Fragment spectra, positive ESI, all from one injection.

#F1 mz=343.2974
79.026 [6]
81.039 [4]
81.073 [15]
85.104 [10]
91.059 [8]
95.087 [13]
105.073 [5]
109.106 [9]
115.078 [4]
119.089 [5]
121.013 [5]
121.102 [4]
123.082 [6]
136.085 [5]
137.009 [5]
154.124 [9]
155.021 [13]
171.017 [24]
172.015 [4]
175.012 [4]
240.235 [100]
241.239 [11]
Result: The ion is C19H39N2O3+. Likely class: Carboxylic acids and derivatives. Elutes at 2.6 min.

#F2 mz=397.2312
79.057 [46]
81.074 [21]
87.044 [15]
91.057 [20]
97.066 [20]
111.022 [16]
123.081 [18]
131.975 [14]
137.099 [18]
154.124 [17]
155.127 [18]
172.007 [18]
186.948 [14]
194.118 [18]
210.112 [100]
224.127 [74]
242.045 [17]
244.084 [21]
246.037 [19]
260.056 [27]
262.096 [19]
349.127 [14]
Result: The ion is C18H34N2NaO6+. Another ion of the same compound would help confirm this. Elutes at 2.3 min.

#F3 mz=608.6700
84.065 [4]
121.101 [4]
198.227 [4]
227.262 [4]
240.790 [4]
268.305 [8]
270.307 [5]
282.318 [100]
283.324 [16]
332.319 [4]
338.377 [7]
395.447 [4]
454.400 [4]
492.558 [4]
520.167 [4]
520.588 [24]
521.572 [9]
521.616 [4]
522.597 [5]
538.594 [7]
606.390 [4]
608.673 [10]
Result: The ion is C41H86NO+. Elutes at 8.7 min.

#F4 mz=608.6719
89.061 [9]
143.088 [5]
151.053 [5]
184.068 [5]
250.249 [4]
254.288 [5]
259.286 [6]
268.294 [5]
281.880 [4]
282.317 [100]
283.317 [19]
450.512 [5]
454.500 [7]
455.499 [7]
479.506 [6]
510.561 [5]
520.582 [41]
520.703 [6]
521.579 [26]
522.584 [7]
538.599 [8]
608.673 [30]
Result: The ion is C41H86NO+. Elutes at 9.0 min.

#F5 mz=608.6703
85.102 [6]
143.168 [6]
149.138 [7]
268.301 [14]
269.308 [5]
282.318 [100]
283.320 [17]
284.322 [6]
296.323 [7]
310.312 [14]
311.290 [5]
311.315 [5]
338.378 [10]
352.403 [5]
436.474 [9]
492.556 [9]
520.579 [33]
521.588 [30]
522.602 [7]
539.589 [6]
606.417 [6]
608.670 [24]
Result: The ion is C41H86NO+. Elutes at 8.6 min.

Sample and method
Instrument: maXis
Study design: Mice were infected with Leishmania major in the footpad, and infected and uninfected footpad tissue was collected to profile host metabolite changes in cutaneous leishmaniasis. Tissue was extracted with aqueous and organic solvents and analysed by untargeted LC-MS/MS.
Run type: blank
Project: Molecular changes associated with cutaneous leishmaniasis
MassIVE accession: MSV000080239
